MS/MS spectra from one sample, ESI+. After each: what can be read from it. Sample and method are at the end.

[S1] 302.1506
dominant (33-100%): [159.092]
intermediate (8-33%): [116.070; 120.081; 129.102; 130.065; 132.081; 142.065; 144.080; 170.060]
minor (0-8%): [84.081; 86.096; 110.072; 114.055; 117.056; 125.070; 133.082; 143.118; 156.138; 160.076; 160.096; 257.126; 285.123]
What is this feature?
C16H19N3O3, [M+H]+: trp-pro or an isomer (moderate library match). NC(Cc1c[nH]c2ccccc12)C(=O)N1CCCC1C(=O)O. Observed at 3.9 min.
Peak formulas, by exact mass: 285.123 C16H17N2O3+ (NH3 lost) | 170.060 C11H8NO+ (C5H12N2O2 lost) | 159.092 C10H11N2+ (C6H9NO3 lost) | 144.080 C10H10N+ (C6H10N2O3 lost) | 132.081 C9H10N+ (C7H10N2O3 lost)

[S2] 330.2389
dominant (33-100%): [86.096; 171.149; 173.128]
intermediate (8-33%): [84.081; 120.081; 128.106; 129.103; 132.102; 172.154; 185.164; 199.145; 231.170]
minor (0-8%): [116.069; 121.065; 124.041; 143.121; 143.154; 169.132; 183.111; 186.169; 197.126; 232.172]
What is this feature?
C16H32N3O4+; most likely C16H31N3O4 as [M+H]+. No structure assigned. Observed at 3.9 min.
Candidates for C16H31N3O4 [M+H]+, with the chance of each: Val-Val-Ile, CCC(C)C(NC(=O)C(NC(=O)C(N)C(C)C)C(C)C)C(=O)O: 0.24 | Val-Val-Leu, CC(C)CC(NC(=O)C(NC(=O)C(N)C(C)C)C(C)C)C(=O)O: 0.16 | not listed: 0.60
Peak formulas, by exact mass: 231.170 C11H23N2O3+ (C5H9NO lost) | 199.145 C10H19N2O2+ (C6H13NO2 lost) | 185.164 C10H21N2O+ (C6H11NO3 lost) | 173.128 C8H17N2O2+ (C8H15NO2 lost) | 171.149 C9H19N2O+ (C7H13NO3 lost) | 132.102 C6H14NO2+ (C10H18N2O2 lost) | 129.103 C6H13N2O+ | 128.106 C7H14NO+ | 120.081 C8H10N+ | 86.096 C5H12N+ | 84.081 C5H10N+

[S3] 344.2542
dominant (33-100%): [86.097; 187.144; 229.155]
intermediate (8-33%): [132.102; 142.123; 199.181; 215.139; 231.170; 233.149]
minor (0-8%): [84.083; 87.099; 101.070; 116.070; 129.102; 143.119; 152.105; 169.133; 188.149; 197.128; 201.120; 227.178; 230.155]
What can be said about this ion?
C17H34N3O4+; most likely C17H33N3O4 as [M+H]+. No structure assigned. Observed at 4.0 min.
Peak formulas, by exact mass: 233.149 C10H21N2O4+ (C7H13N lost) | 231.170 C11H23N2O3+ (C6H11NO lost) | 229.155 C11H21N2O3+ (C6H13NO lost) | 215.139 C10H19N2O3+ (C7H15NO lost) | 199.181 C11H23N2O+ (C6H11NO3 lost) | 187.144 C9H19N2O2+ (C8H15NO2 lost) | 169.133 C9H17N2O+ (C8H17NO3 lost) | 142.123 C8H16NO+ | 132.102 C6H14NO2+ | 129.102 C6H13N2O+ | 86.097 C5H12N+

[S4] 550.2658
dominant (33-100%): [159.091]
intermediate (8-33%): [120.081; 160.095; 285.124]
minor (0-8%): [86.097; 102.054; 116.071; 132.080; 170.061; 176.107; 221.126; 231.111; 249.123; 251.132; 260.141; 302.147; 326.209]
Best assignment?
C29H36N5O6+; most likely C29H35N5O6 as [M+H]+. No structure assigned. Observed at 4.5 min.
Candidates for C29H35N5O6 [M+H]+, with the chance of each: CC(O)C(NC(=O)C(N)Cc1ccccc1)C(=O)NC(Cc1c[nH]c2ccccc12)C(=O)N1CCCC1C(=O)O (in silico): 0.14 | not listed: 0.86
Peak formulas, by exact mass: 285.124 C16H17N2O3+ | 249.123 C13H17N2O3+ | 176.107 C11H14NO+ | 170.061 C11H8NO+ | 159.091 C10H11N2+ | 132.080 C9H10N+ | 120.081 C8H10N+ | 86.097 C5H12N+

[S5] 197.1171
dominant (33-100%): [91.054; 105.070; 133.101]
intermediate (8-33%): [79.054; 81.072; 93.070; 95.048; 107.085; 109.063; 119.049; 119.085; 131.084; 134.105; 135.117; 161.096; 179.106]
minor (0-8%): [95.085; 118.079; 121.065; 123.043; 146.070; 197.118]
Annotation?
Level 2: Loliolide | C11H16O3 | [M+H]+ | CC1(C)CC(O)CC2(C)OC(=O)C=C12. Observed at 4.6 min.
Peak formulas, by exact mass: 197.118 precursor | 179.106 C11H15O2+ (H2O lost) | 161.096 C11H13O+ (2 H2O lost) | 135.117 C10H15+ (CH2O3 lost) | 133.101 C10H13+ (CH2O2 + H2O lost) | 123.043 C7H7O2+ (C4H10O lost) | 121.065 C8H9O+ (C3H8O2 lost) | 119.085 C9H11+ (C2H6O3 lost) | 107.085 C8H11+ (C3H6O3 lost) | 105.070 C8H9+ (C3H8O3 lost) | 95.085 C7H11+ (C4H6O3 lost) | 93.070 C7H9+ (C4H8O3 lost) | 91.054 C7H7+ (C4H10O3 lost) | 79.054 C6H7+ (C5H10O3 lost)

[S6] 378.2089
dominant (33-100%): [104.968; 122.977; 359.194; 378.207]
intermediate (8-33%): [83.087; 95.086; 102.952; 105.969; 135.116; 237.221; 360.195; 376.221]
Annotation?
No confident match or formula. Observed at 5.5 min.

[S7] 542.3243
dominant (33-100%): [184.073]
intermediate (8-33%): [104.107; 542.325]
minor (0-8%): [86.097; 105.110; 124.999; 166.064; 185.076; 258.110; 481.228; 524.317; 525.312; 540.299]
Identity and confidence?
Level 3: LPC 20:5 | C28H48NO7P | [M+H]+. Observed at 6.2 min.
Peak formulas, by exact mass: 542.325 precursor | 184.073 C5H15NO4P+ | 124.999 C2H6O4P+ | 104.107 C5H14NO+

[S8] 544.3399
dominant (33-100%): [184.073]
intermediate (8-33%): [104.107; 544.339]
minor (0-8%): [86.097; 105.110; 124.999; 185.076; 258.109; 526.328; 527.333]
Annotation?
[M+H]+ of LPC 20:4, C28H50NO7P (rule-based lipid annotation). Double-bond position and branching are not determined. Observed at 6.5 min.
Peak formulas, by exact mass: 544.339 precursor | 526.328 C28H49NO6P+ (H2O lost) | 184.073 C5H15NO4P+ | 124.999 C2H6O4P+ | 104.107 C5H14NO+ | 86.097 C5H12N+

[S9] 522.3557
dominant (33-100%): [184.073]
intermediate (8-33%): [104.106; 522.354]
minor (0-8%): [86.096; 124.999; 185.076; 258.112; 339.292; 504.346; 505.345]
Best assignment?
lysophosphatidylcholine; LPC 18:1; C26H52NO7P; [M+H]+. Observed at 6.8 min.
Peak formulas, by exact mass: 522.354 precursor | 184.073 C5H15NO4P+ | 124.999 C2H6O4P+ | 104.106 C5H14NO+ | 86.096 C5H12N+

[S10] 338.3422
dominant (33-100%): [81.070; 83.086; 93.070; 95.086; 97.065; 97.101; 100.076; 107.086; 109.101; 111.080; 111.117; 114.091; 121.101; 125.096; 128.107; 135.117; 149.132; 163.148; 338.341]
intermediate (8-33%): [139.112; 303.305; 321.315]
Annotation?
The ion is C22H44NO+. Observed at 9.5 min.
Peak formulas, by exact mass: 338.341 precursor | 321.315 C22H41O+ (NH3 lost) | 303.305 C22H39+ (H2O + NH3 lost) | 163.148 C12H19+ (C10H25NO lost) | 149.132 C11H17+ (C11H27NO lost) | 139.112 C9H15O+ (C13H29N lost) | 135.117 C10H15+ | 128.107 C7H14NO+ | 125.096 C8H13O+ | 121.101 C9H13+ | 114.091 C6H12NO+ | 111.117 C8H15+ | 111.080 C7H11O+ | 109.101 C8H13+ | 107.086 C8H11+ | 100.076 C5H10NO+ | 97.101 C7H13+ | 97.065 C6H9O+ | 95.086 C7H11+ | 93.070 C7H9+ | 83.086 C6H11+ | 81.070 C6H9+

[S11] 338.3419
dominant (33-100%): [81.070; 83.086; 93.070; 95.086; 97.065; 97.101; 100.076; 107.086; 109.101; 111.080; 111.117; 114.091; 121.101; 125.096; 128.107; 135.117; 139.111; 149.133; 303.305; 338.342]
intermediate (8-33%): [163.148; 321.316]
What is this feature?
The ion is C22H44NO+. Observed at 9.5 min.
Peak formulas, by exact mass: 338.342 precursor | 303.305 C22H39+ (H2O + NH3 lost) | 163.148 C12H19+ (C10H25NO lost) | 149.133 C11H17+ (C11H27NO lost) | 139.111 C9H15O+ (C13H29N lost) | 135.117 C10H15+ | 128.107 C7H14NO+ | 125.096 C8H13O+ | 121.101 C9H13+ | 114.091 C6H12NO+ | 111.117 C8H15+ | 111.080 C7H11O+ | 109.101 C8H13+ | 107.086 C8H11+ | 100.076 C5H10NO+ | 97.101 C7H13+ | 97.065 C6H9O+ | 95.086 C7H11+ | 93.070 C7H9+ | 83.086 C6H11+ | 81.070 C6H9+

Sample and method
Listed for the study as a whole: Ulva, Gracilaria, Asparagopsis, Halymenia
MS platform: maXis
Study design: Untargeted LC-MS/MS profiling of extracts from different seaweed species collected in Hawaii. The design compares species; there are no interventions.
Preparation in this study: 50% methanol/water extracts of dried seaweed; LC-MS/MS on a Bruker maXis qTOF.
Extract: 50% methanol/water
Material: seaweed thallus
Dataset: Macroalgae samples from Kona, HI
Accession: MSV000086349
